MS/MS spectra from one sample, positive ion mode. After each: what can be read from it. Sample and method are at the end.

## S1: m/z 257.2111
55.0549; 12 (C4H7+) | 57.0342; 35 (C3H5O+) | 57.0706; 100 (C4H9+) | 67.0549; 15 (C5H7+ loss of C10H22O3) | 69.0705; 12 (C5H9+ loss of C10H20O3) |
71.0861; 53 (C5H11+ loss of C10H18O3) | 81.0704; 21 (C6H9+ loss of C9H20O3) | 83.0862; 18 (C6H11+ loss of C9H18O3) | 85.1017; 38 (C6H13+ loss of C9H16O3) | 95.0860; 45 (C7H11+ loss of C8H18O3) |
103.0757; 10 (C5H11O2+ loss of C10H18O) | 109.1015; 31 (C8H13+ loss of C7H16O3) | 121.1014; 14 | 257.2099; 14 (C15H29O3+ (precursor))
MG 12:0, C15H30O4, [M+H-H2O]+ (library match). Compound class: monoacylglycerol. tR 5.8 min.

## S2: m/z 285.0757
119.0494; 4 | 163.0388; 59 (C9H7O3+ loss of C7H6O2) | 164.0423; 3 | 167.0338; 17 (C8H7O4+ loss of C8H6O) | 229.0858; 100 (C14H13O3+ loss of C2O2) |
230.0890; 8 | 240.2319; 13 | 257.0806; 16 (C15H13O4+ loss of CO) | 285.0754; 82 (C16H13O5+ (precursor))
Level 3: C16H12O5 | [M+H]+ | Prunetin or isomer | COc1cc(O)c2c(=O)c(-c3ccc(O)cc3)coc2c1. Belongs to Phenylpropanoids and polyketides / Isoflavonoids. tR 4.3 min.

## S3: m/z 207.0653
121.0651; 1 (C8H9O+ loss of C3H2O3) | 136.0520; 2 (C8H8O2+•) | 148.0520; 2 (C9H8O2+•) | 151.0754; 14 (C9H11O2+ loss of C2O2) | 152.0792; 1 |
163.0392; 2 (C9H7O3+ loss of C2H4O) | 163.0754; 1 (C10H11O2+ loss of CO2) | 178.0624; 1 | 179.0703; 11 (C10H11O3+ loss of CO) | 180.0733; 1 |
184.9696; 1 | 191.0338; 2 (C10H7O4+ loss of CH4) | 192.0416; 6 (C10H8O4+•) | 207.0652; 100 (C11H11O4+ (precursor))
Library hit: Scoparone; C11H10O4; [M+H]+; COc1cc2ccc(=O)oc2cc1OC. (Coumarins and derivatives). tR 2.5 min.

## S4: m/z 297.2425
57.0706; 46 (C4H9+) | 67.0548; 59 (C5H7+) | 69.0704; 40 (C5H9+) | 71.0862; 100 (C5H11+) | 81.0704; 90 (C6H9+) |
83.0861; 49 (C6H11+) | 93.0704; 29 (C7H9+) | 95.0859; 76 (C7H11+) | 99.0808; 50 (C6H11O+ loss of C12H22O2) | 107.0856; 24 (C8H11+ loss of C10H22O3) |
109.1015; 31 (C8H13+ loss of C10H20O3) | 121.1015; 43 | 135.1171; 20 (C10H15+ loss of C8H18O3) | 147.1169; 37 (C11H15+ loss of C7H18O3)
Lipid FA 18:2;O (C18H32O3, [M+H]+), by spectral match. (fatty acid). tR 5.4 min.

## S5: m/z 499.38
81.0705; 12 (C6H9+) | 95.0860; 38 (C7H11+) | 107.0860; 14 (C8H11+) | 109.1015; 21 (C8H13+) | 119.0858; 14 (C9H11+) |
121.1017; 17 | 135.1169; 16 (C10H15+) | 147.1170; 12 (C11H15+) | 175.1484; 25 (C13H19+) | 189.1637; 15 (C14H21+) |
191.1807; 10 (C14H23+) | 203.1796; 30 (C15H23+) | 439.3599; 9 | 499.3786; 100 (C32H51O4+ (precursor))
[M+H]+ of C32H50O4. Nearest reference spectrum 2a-Acetoxy-3,22-stictandione, CC(=O)OC1CC2(C)C(CCC3(C)C2CCC2C4(C)CCC(C)(C)C(=O)C4CCC23C)C(C)(C)C1=O; the fit is partial, so an isomer is as likely. The isomer Ursolic acid 3-acetate (CC(=O)OC1CCC2(C)C(CCC3(C)C2CC=C2C4C(C)C(C)CCC4(C(=O)O)CCC23C)C1(C)C) fits about as well. tR 7.1 min.

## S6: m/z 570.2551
114.0917; 4 | 189.0911; 2 (C12H13O2+) | 219.1014; 4 (C13H15O3+) | 249.1122; 100 (C14H17O4+) | 250.1161; 7
C27H36O12, [M+NH4]+: Lyoniside or an isomer (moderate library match). COc1cc(C2c3c(cc(OC)c(O)c3OC)CC(CO)C2COC2OCC(O)C(O)C2O)cc(OC)c1O. Belongs to Lignans, neolignans and related compounds > Lignan glycosides. tR 2.0 min.

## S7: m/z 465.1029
57.0341; 6 (C3H5O+) | 71.0497; 32 (C4H7O+) | 85.0289; 34 (C4H5O2+) | 319.0445; 100 (C15H11O8+ loss of C6H10O4) | 320.0478; 14 |
446.2625; 23 | 447.2656; 9
C21H20O12, seen as [M+H]+. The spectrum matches Myricitrin, CC1OC(Oc2c(-c3cc(O)c(O)c(O)c3)oc3cc(O)cc(O)c3c2=O)C(O)C(O)C1O (MSI level 2). A positional isomer or stereoisomer could give the same spectrum. (Flavonoids). tR 1.9 min.

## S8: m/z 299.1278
55.0549; 5 | 64.0337; 4 | 83.0860; 6 | 131.0490; 2 (C9H7O+ loss of C9H12O3) | 187.0754; 3 |
195.0651; 100 (C10H11O4+ loss of C8H8) | 196.0685; 5 | 229.1221; 17 | 255.1738; 5 | 299.1275; 13 (C18H19O4+ (precursor))
Tentative: 2',4',6'-Trimethoxychalcone (C18H18O4, [M+H]+), COc1cc(OC)c(C(=O)C=Cc2ccccc2)c(OC)c1, or a close isomer. Belongs to Linear 1,3-diarylpropanoids. tR 5.1 min.

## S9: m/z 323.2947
57.0706; 99 (C4H9+) | 64.0503; 45 | 69.0705; 99 (C5H9+) | 71.0861; 73 (C5H11+) | 81.0704; 85 (C6H9+) |
83.0860; 100 (C6H11+) | 85.1017; 35 (C6H13+) | 95.0860; 93 (C7H11+) | 97.1016; 74 (C7H13+) | 107.0857; 42 (C8H11+) |
109.1015; 73 (C8H13+) | 121.1013; 37 | 123.1173; 41 (C9H15+) | 161.1324; 35 (C12H17+ loss of C9H22O2)
C21H38O2, [M+H]+: FA 20:2 methyl ester or an isomer (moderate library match). Double-bond position and branching are not determined. Belongs to fatty acid ester. tR 6.4 min.

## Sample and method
Sample origin: Euphorbiaceae
Instrument: Q-Exactive Plus
Study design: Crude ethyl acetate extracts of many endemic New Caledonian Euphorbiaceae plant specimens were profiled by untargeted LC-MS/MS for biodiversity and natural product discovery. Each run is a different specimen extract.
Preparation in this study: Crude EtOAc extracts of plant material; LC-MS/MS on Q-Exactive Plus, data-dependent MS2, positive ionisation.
Setting: New Caledonia
Extract: ethyl acetate
Material: plant crude extract
Method: Q-Exactive Plus, ddMS2, positive mode
Data set: New Caledonian Euphorbiaceae part2
